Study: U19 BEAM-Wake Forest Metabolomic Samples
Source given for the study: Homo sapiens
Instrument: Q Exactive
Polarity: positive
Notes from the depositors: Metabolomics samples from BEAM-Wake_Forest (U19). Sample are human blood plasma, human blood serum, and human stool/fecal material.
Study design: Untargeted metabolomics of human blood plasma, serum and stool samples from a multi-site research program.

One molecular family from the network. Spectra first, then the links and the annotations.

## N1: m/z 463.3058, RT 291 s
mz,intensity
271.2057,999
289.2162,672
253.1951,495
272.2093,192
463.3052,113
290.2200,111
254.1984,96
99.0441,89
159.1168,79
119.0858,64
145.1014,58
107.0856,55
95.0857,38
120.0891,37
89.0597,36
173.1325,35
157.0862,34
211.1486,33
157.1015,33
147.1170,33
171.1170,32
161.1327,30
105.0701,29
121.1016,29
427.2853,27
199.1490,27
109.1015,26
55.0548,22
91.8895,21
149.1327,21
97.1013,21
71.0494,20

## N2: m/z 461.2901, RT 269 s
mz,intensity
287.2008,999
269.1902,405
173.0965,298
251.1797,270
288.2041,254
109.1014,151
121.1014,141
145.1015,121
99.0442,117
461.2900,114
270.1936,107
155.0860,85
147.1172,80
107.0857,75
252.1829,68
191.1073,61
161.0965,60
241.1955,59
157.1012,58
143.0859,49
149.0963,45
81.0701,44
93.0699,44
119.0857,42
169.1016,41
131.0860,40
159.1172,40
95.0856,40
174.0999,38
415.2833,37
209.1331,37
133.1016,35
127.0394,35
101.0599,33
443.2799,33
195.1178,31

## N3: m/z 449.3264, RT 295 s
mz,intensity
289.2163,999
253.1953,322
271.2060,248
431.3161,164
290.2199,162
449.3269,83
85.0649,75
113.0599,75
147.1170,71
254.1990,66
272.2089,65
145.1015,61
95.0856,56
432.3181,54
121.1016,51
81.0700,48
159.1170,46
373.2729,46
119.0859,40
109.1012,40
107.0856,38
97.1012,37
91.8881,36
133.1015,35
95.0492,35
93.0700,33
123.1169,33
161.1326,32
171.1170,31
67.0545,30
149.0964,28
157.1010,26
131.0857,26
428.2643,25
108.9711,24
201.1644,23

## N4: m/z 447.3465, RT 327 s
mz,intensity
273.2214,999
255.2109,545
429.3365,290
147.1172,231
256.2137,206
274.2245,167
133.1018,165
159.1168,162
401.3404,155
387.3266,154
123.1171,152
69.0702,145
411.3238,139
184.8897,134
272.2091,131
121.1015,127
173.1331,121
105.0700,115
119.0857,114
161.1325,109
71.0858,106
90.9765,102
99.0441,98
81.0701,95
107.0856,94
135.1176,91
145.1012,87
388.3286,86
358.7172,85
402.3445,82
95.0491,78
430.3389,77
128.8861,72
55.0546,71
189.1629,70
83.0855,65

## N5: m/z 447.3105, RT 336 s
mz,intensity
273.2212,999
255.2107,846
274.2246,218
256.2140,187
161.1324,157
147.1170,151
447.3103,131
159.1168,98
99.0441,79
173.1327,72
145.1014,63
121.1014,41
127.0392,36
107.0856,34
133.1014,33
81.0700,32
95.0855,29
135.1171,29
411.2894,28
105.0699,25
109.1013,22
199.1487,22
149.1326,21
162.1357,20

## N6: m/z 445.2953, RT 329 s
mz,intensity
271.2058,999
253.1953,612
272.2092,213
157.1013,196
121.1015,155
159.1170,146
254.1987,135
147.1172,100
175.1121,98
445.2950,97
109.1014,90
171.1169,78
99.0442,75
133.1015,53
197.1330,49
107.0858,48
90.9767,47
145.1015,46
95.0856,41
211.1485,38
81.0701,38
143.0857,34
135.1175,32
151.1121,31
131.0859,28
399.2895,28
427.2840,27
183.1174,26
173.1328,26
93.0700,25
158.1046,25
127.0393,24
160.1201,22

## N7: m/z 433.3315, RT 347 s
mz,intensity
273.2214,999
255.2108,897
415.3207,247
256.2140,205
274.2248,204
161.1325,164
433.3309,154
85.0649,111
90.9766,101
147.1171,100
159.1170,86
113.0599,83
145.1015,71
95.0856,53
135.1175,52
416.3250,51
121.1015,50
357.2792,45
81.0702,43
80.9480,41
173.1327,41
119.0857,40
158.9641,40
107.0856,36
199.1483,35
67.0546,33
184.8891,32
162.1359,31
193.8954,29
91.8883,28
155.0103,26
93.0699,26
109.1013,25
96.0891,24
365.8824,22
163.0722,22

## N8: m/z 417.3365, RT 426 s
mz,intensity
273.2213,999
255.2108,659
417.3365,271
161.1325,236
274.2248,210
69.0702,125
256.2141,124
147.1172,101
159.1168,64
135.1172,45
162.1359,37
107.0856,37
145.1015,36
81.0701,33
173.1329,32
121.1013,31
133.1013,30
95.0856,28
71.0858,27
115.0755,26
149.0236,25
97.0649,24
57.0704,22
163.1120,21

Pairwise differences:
N8 to N7: +15.9950, +O
N8 to N4: +30.0099, +CH2O
N7 to N5: +13.9790, +O -H2
N7 to N3: +15.9948, +O
N6 to N5: +2.0152, +H2
N5 to N1: +15.9952, +O
N5 to N2: +13.9796, +O -H2

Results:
N8: [M+H]+ of Tigogenin (C27H44O3); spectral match. CC1CCC2(OC1)OC1CC3C4CCC5CC(O)CCC5(C)C4CCC3(C)C1C2C. (Prenol lipids)
N7: Ion formula C27H45O4+; adduct and structure open.
N4: Fragments: 429.3365 C28H45O3+, 273.2214 C19H29O+, 255.2109 C19H27+, 147.1172 C11H15+. Ion formula C28H47O4+; adduct and structure open. Confidence 0.99.
N5: Ion formula C27H43O5+; adduct and structure open. Likely class: Steroids and steroid derivatives.
N3: Ion formula C27H45O5+; adduct and structure open. Likely class: Steroids and steroid derivatives.
N6: C27H41O5+; most likely C27H40O5 as [M+H]+. No structure assigned. Likely class: Steroids and steroid derivatives.
N1: C27H43O6+; most likely C27H42O6 as [M+H]+. No structure assigned. Confidence 0.95.
N2: Tentative composition C27H41O6+. Likely class: Steroids and steroid derivatives. Confidence 0.69.
